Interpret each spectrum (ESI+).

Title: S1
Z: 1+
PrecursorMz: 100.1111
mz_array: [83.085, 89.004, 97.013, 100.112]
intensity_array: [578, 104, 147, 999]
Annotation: Ion formula C6H14N+; adduct and structure open. Elutes at 8.9 min.
Annotated peaks: 83.085 = C6H11+ loss of NH3; 100.112 = C6H14N+ (precursor)

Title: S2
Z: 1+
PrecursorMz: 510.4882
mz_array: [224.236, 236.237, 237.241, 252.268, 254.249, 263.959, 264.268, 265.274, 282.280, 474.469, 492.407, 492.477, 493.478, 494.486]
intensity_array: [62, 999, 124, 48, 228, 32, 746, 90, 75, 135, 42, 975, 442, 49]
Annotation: [M+H]+ of Cer 32:1;O2, C32H63NO3 (rule-based lipid annotation). Elutes at 9.2 min.
Annotated peaks: 236.237 = C16H30N+; 252.268 = C17H34N+; 254.249 = C16H32NO+; 264.268 = C18H34N+; 282.280 = C18H36NO+; 474.469 = C32H60NO+ loss of 2 H2O; 492.477 = C32H62NO2+ loss of H2O

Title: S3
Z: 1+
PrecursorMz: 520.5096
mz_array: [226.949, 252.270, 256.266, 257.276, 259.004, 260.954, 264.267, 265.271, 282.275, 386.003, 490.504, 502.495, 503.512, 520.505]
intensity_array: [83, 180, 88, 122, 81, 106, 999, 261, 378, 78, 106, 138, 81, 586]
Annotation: Ion formula C34H66NO2+; adduct and structure open. Elutes at 9.8 min.
Annotated peaks: 252.270 = C17H34N+; 264.267 = C18H34N+; 502.495 = C34H64NO+ loss of H2O; 520.505 = C34H66NO2+ (precursor)

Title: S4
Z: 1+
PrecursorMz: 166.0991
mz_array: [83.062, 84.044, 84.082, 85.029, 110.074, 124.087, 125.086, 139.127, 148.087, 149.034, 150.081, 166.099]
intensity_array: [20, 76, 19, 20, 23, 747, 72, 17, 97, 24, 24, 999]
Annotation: Likely formula C8H11N3O ([M+H]+, ion C8H12N3O+). Elutes at 10.5 min.
Annotated peaks: 84.044 = C4H6NO+ loss of C4H6N2; 124.087 = C6H10N3+ loss of C2H2O; 148.087 = C8H10N3+ loss of H2O; 166.099 = C8H12N3O+ (precursor)
Candidates for C8H11N3O [M+H]+, with the chance of each: N-(4,6-dimethylpyrimidin-2-yl)acetamide, CC(=O)Nc1nc(C)cc(C)n1 0.05; N-(2,5-dimethylpyrimidin-4-yl)acetamide, CC(=O)Nc1nc(C)ncc1C (in silico) 0.05; not listed 0.90

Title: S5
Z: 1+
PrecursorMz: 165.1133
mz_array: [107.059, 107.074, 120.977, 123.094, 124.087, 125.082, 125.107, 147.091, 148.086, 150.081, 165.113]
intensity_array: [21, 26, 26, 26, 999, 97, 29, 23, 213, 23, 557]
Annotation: Ion formula C8H13N4+; adduct and structure open. Elutes at 9.7 min.
Annotated peaks: 124.087 = C6H10N3+ loss of C2H3N; 125.082 = C5H9N4+ loss of C3H4; 148.086 = C8H10N3+ loss of NH3; 165.113 = C8H13N4+ (precursor)

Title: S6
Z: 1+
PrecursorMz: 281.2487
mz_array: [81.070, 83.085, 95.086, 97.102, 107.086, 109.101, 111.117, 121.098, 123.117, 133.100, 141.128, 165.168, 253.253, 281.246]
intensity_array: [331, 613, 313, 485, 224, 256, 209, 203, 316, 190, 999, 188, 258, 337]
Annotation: Ion formula C18H33O2+; adduct and structure open. Elutes at 6.5 min.
Annotated peaks: 81.070 = C6H9+; 83.085 = C6H11+; 95.086 = C7H11+; 97.102 = C7H13+; 107.086 = C8H11+; 109.101 = C8H13+; 111.117 = C8H15+; 123.117 = C9H15+; 141.128 = C9H17O+; 253.253 = C17H33O+ loss of CO; 281.246 = C18H33O2+ (precursor)

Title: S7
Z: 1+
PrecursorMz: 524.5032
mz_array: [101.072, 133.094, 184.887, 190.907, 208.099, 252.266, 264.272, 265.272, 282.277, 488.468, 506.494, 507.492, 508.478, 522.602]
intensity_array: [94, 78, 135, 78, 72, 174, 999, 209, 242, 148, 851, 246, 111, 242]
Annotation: Level 3: Cer 18:1;O2/15:0 | C33H65NO3 | [M+H]+. Elutes at 9.4 min.
Annotated peaks: 506.494 = C33H64NO2+ loss of H2O

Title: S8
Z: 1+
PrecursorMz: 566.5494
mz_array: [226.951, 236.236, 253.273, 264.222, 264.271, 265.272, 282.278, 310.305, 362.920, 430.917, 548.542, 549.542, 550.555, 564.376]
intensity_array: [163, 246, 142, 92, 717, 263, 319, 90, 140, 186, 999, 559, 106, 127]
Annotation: ceramide; Cer 36:1;O2; C36H71NO3; [M+H]+. Only the total of carbons and double bonds is known. Elutes at 10.5 min.
Annotated peaks: 236.236 = C16H30N+; 264.271 = C18H34N+; 282.278 = C18H36NO+; 548.542 = C36H70NO2+ loss of H2O

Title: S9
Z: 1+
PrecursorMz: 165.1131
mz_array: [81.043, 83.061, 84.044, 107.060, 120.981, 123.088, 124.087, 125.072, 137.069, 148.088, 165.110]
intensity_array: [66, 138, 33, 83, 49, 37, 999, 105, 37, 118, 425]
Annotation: Ion formula C8H13N4+; adduct and structure open. Elutes at 8.7 min.
Annotated peaks: 83.061 = C4H7N2+ loss of C4H6N2; 107.060 = C6H7N2+ loss of C2H6N2; 124.087 = C6H10N3+ loss of C2H3N; 148.088 = C8H10N3+ loss of NH3

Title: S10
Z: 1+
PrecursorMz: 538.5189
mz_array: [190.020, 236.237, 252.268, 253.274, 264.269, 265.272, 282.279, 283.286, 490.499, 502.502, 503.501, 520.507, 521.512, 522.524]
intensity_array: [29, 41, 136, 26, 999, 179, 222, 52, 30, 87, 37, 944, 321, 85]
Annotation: [M+H]+ of Cer 18:1;O2/16:0, C34H67NO3 (rule-based lipid annotation). Elutes at 9.8 min.
Annotated peaks: 236.237 = C16H30N+; 252.268 = C17H34N+; 264.269 = C18H34N+; 282.279 = C18H36NO+; 502.502 = C34H64NO+ loss of 2 H2O; 520.507 = C34H66NO2+ loss of H2O

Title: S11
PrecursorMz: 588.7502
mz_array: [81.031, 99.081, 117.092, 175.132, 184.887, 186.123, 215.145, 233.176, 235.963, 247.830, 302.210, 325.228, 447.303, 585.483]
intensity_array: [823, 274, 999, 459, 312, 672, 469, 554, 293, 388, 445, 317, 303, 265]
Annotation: Unassigned. Elutes at 8.8 min.

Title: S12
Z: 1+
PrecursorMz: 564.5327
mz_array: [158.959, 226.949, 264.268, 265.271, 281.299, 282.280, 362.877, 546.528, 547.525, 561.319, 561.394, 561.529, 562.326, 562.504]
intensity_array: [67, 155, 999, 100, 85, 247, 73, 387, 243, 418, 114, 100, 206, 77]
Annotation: ceramide; Cer 18:1;O2/18:1; C36H69NO3; [M+H]+. Elutes at 9.9 min.
Annotated peaks: 264.268 = C18H34N+; 282.280 = C18H36NO+; 546.528 = C36H68NO2+ loss of H2O

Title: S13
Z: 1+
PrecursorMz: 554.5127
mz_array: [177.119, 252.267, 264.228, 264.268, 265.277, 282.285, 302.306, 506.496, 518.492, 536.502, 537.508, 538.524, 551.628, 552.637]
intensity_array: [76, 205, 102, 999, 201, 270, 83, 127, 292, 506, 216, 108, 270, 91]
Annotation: Likely formula C34H67NO4 ([M+H]+, ion C34H68NO4+). Elutes at 9.4 min.
Annotated peaks: 252.267 = C17H34N+; 264.268 = C18H34N+; 302.306 = C18H40NO2+; 506.496 = C33H64NO2+ loss of CH4O2; 518.492 = C34H64NO2+ loss of 2 H2O; 536.502 = C34H66NO3+ loss of H2O

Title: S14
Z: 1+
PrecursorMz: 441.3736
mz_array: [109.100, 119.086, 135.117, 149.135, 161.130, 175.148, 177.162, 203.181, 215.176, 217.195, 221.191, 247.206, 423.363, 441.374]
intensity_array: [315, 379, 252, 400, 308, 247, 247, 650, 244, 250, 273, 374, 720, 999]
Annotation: Ion formula C30H49O2+; adduct and structure open. Class: Prenol lipids. Elutes at 6.5 min.
Annotated peaks: 109.100 = C8H13+; 119.086 = C9H11+; 135.117 = C10H15+; 175.148 = C13H19+; 203.181 = C15H23+; 217.195 = C16H25+; 221.191 = C15H25O+; 247.206 = C17H27O+; 423.363 = C30H47O+ loss of H2O; 441.374 = C30H49O2+ (precursor)

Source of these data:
Organism or sample type: Homo sapiens
MS platform: impact
Preparation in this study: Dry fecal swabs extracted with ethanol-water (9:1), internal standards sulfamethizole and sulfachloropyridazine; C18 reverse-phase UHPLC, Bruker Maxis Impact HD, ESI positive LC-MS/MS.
Material: feces
Time: day 6
Clinical group: healthy
Extract: ethanol-water (9:1)
Method: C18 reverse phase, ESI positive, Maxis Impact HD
Title: Malawi Legume Study
Tags: Stool, metabolomics
